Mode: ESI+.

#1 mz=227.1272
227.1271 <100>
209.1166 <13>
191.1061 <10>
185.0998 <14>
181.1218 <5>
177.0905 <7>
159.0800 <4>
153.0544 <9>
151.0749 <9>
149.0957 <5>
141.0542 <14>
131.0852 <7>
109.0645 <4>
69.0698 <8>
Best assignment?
C12H19O4+; most likely C12H18O4 as [M+H]+. No structure assigned. (p = 0.97). Retention 194 s.

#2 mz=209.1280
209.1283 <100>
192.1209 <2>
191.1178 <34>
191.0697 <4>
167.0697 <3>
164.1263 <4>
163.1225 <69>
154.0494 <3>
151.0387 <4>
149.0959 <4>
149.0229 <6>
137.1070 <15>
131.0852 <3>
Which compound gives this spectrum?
Fragments: 191.1178 C11H15N2O+, 163.1225 C10H15N2+, 149.0959 C10H13O+, 137.1070 C8H13N2+, 131.0852 C10H11+. Ion formula C11H17N2O2+; adduct and structure open. (p = 0.98). Retention 194 s.

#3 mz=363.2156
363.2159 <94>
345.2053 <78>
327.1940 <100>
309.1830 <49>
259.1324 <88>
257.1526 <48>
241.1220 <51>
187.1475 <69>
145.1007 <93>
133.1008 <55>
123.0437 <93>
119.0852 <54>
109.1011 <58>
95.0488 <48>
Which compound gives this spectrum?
C21H31O5+; most likely C21H30O5 as [M+H]+. No structure assigned. (p = 0.74). Retention 195 s.

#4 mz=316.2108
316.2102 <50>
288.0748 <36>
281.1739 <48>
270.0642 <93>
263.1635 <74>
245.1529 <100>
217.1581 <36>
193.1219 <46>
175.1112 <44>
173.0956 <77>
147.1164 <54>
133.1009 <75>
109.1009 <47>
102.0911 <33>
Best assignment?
Ion formula C16H30NO5+; adduct and structure open. (p = 0.98). Retention 195 s.

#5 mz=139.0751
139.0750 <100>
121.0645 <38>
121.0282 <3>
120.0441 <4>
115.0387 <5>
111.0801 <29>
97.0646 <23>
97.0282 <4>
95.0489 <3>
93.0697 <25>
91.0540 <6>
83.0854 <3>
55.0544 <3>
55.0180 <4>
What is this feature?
Fragment formulas: 121.0645 C8H9O+, 111.0801 C7H11O+, 93.0697 C7H9+. Ion formula C8H11O2+; adduct and structure open. (p = 1.00). Retention 195 s.

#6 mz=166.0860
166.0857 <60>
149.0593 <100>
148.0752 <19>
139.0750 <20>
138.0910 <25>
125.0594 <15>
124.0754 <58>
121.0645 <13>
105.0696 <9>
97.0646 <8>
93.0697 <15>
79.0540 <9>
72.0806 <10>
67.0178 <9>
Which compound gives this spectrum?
Ion formula C9H12NO2+; adduct and structure open. (p = 0.98). Retention 195 s.

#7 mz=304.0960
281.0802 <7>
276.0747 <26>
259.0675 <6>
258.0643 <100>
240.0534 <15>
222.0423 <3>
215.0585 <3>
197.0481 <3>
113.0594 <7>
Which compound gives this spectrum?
Unassigned. Retention 195 s.

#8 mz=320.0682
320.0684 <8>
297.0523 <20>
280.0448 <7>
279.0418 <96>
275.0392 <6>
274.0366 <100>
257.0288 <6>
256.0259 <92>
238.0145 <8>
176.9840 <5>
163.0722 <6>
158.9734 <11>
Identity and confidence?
No annotation. Retention 196 s.

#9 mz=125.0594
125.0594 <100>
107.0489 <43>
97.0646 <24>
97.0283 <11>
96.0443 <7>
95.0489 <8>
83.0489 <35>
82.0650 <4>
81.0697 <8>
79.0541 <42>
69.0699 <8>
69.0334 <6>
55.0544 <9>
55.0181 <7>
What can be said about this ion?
Ion formula C7H9O2+; adduct and structure open. (p = 1.00) May be an in-source fragment of scan 6. Retention 196 s.

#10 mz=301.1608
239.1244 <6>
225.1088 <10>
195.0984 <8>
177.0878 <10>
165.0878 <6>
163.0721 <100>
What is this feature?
Fragments: 225.1088 C8H13N6O2+, 195.0984 C7H11N6O+, 163.0721 C6H7N6+. C11H21N6O4+; most likely C11H20N6O4 as [M+H]+. No structure assigned. (p = 0.94). Retention 198 s.
Candidates, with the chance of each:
- COCNc1nc(N(CO)COC)nc(N(CO)COC)n1 as [M+H-H2O]+: 18%
- COCNc1nc(NC(C)=O)nc(N(COC)COC)n1 as [M+H]+: 7%
- COCN(CO)c1nc(NCO)nc(N(COC)COC)n1 as [M+H-H2O]+: 6%
- COCNc1nc(N(C)COC)nc(N(C=O)COC)n1 as [M+H]+: 4%
- none of these: 65%

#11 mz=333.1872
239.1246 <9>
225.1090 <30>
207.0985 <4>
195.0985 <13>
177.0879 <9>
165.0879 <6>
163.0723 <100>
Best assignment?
C12H25N6O5+; most likely C12H24N6O5 as [M+H]+. No structure assigned. (p = 0.98). Retention 200 s.
Candidates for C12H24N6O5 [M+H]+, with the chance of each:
- COCN(COC)c1nc(NCO)nc(N(COC)COC)n1: 47%
- COCNc1nc(N(CO)COC)nc(N(COC)COC)n1: 30%
- none of these: 23%

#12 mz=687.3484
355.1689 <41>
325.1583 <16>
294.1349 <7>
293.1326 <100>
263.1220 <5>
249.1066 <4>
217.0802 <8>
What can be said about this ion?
C24H48N12NaO10+; most likely C12H24N6O5 as [2M+Na]+. No structure assigned. Another ion of the same compound would help confirm this. (p = 0.91). Retention 201 s.

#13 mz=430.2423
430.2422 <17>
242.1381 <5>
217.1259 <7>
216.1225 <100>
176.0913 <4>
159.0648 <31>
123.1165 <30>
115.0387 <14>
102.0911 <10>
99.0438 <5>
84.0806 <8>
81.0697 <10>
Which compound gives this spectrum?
Ion formula C21H36NO8+; adduct and structure open. Likely class: Carboxylic acids and derivatives. (p = 0.99). Retention 201 s.

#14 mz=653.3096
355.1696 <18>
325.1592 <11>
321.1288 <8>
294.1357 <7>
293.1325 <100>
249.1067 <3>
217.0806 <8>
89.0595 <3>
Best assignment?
Unknown. Retention 201 s.

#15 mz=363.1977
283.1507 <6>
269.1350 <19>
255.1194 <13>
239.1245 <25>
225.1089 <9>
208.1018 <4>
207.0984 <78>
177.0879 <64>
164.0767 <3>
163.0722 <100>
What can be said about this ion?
Fragment formulas: 283.1507 C11H19N6O3+, 269.1350 C10H17N6O3+, 177.0879 C7H9N6+, 163.0722 C6H7N6+. C13H27N6O6+; most likely C13H26N6O6 as [M+H]+. No structure assigned. Likely class: Organonitrogen compounds. (p = 0.94). Retention 203 s.
Candidates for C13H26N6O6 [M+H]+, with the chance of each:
- COCN(CO)c1nc(N(CO)COC)nc(N(COC)COC)n1: 46%
- COCN(COC)c1nc(N(CO)CO)nc(N(COC)COC)n1: 23%
- none of these: 31%

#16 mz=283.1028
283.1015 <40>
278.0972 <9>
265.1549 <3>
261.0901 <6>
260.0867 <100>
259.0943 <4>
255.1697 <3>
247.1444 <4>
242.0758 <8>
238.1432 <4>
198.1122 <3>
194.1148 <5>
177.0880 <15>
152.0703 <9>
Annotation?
Unknown. Retention 206 s.

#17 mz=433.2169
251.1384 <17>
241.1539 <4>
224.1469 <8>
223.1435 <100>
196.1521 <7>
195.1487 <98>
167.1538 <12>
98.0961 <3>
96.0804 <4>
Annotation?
Unassigned. Retention 206 s.

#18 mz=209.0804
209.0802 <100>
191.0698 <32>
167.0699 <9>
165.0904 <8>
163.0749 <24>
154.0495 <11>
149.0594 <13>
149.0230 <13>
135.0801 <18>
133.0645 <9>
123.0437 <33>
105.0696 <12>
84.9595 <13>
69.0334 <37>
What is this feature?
Fragments: 191.0698 C11H11O3+, 123.0437 C7H7O2+, 69.0334 C4H5O+. Level 4: C11H13O4+. Retention 206 s.

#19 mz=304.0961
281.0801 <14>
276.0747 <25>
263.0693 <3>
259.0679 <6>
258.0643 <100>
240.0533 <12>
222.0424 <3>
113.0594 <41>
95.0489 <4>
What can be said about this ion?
No annotation. Retention 207 s.

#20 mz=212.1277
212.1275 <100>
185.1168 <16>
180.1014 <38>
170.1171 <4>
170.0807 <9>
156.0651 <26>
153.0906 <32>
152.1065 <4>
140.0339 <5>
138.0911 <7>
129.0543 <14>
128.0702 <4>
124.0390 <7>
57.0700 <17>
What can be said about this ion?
Ion formula C11H18NO3+; adduct and structure open. (p = 0.99). Retention 207 s.

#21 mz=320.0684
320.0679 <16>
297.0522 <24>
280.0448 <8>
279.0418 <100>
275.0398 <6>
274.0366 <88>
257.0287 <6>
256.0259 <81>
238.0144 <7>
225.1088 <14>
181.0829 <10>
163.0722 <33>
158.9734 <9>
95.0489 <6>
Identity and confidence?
No annotation. Retention 207 s.

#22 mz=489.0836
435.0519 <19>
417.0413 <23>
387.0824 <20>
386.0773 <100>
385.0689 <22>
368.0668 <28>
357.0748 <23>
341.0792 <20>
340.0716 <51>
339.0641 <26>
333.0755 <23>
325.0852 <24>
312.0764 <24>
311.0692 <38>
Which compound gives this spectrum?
Unknown. Retention 210 s.

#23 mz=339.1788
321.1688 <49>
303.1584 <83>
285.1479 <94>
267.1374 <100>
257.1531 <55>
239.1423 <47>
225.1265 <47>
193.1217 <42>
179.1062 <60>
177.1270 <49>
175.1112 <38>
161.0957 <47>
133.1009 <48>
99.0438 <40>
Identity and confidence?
Ion formula C18H27O6+; adduct and structure open. (p = 0.98). Retention 212 s.

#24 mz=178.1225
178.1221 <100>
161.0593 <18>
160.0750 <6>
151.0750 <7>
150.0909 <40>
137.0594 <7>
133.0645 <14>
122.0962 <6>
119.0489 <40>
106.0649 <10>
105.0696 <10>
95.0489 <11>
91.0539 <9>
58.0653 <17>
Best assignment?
Ion formula C11H16NO+; adduct and structure open. (p = 0.96). Retention 212 s.
Candidates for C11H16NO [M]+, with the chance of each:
- (2-formylphenyl)methyl-trimethylazanium, C[N+](C)(C)Cc1ccccc1C=O: 25%
- trimethyl(phenacyl)azanium, C[N+](C)(C)CC(=O)c1ccccc1: 4%
- (3-formylphenyl)methyl-trimethylazanium, C[N+](C)(C)Cc1cccc(C=O)c1: 3%
- none of these: 68%

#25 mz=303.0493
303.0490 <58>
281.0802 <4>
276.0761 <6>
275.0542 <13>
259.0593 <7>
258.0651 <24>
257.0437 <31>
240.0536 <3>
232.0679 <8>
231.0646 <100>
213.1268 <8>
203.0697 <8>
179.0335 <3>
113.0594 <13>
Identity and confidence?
Ion formula C15H11O7+; adduct and structure open. (p = 1.00). Retention 213 s.

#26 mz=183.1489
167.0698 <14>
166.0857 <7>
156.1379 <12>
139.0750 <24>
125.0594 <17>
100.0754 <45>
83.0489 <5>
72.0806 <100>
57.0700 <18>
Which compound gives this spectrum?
Assigned ions: 100.0754 C5H10NO+, 72.0806 C4H10N+. Ion formula C10H19N2O+; adduct and structure open. (p = 1.00). Retention 214 s.

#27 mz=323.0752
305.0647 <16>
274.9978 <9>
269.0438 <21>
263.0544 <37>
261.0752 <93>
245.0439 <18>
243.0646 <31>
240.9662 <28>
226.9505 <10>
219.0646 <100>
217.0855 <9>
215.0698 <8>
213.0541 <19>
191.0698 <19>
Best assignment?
Main product ions: 261.0752 C14H13O5+, 219.0646 C12H11O4+. C15H15O8+; most likely C15H14O8 as [M+H]+. No structure assigned. (p = 0.98). Retention 214 s.
Candidates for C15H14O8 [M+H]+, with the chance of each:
- COc1cc(O)c(C(=O)O)c(C2=CC(=O)OC2(C)CC(=O)O)c1: 32%
- COc1cc(O)c2c(c1)C1(CC(=O)O)OC(=O)CC1(C)OC2=O: 8%
- COc1cc(O)c2c(c1)C(=CC(=O)O)C(C)(CC(=O)O)OC2=O: 6%
- none of these: 54%

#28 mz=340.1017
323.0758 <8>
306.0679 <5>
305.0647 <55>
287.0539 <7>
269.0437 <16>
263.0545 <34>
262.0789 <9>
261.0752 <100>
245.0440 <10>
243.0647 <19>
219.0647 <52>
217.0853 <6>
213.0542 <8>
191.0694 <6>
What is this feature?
Fragment formulas: 305.0647 C15H13O7+, 261.0752 C14H13O5+, 219.0647 C12H11O4+. Ion formula C15H18NO8+; adduct and structure open. (p = 1.00). Retention 215 s.

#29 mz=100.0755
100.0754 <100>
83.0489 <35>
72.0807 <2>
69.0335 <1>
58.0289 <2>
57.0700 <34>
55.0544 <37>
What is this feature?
Ion formula C5H10NO+; adduct and structure open. (p = 1.00). Retention 215 s.

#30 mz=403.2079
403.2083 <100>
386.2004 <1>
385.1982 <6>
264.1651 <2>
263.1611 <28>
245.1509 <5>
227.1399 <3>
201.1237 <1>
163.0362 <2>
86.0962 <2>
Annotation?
Assigned ions: 385.1982 C21H30NaO5+, 263.1611 C14H24NaO3+, 245.1509 C14H22NaO2+, 227.1399 C14H20NaO+, 163.0362 C7H8NaO3+. C21H32NaO6+; most likely C21H32O6 as [M+Na]+. No structure assigned. (p = 0.96). Retention 215 s.

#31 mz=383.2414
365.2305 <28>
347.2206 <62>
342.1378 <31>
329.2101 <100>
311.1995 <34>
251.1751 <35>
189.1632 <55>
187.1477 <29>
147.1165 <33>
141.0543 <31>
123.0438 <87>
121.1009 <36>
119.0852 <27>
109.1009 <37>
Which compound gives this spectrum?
Peaks explained: 347.2206 C21H31O4+, 329.2101 C21H29O3+, 123.0438 C7H7O2+. Ion formula C21H35O6+; adduct and structure open. Likely class: Prenol lipids. (p = 1.00). Retention 217 s.

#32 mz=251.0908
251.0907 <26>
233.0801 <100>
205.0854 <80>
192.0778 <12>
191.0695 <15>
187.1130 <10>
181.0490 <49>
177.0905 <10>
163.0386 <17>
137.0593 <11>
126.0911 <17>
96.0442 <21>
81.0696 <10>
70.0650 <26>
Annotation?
Best formula C13H14O5 as [M+H]+; not identified further. Retention 217 s.

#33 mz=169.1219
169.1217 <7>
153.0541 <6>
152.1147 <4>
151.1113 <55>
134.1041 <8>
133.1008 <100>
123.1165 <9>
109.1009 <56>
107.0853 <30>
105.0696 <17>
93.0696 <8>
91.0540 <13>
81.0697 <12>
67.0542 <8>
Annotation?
Fragment formulas: 151.1113 C10H15O+, 133.1008 C10H13+, 109.1009 C8H13+. Ion formula C10H17O2+; adduct and structure open. Likely class: Lactones. (p = 1.00). Retention 218 s.

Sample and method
Source: Alternaria
Mass spectrometer: Q Exactive
Sample: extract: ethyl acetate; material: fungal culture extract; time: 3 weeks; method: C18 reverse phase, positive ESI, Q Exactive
Project: Chemical and Genetic Fungal Diversity
Keywords: LCMS, ALTERNARIA
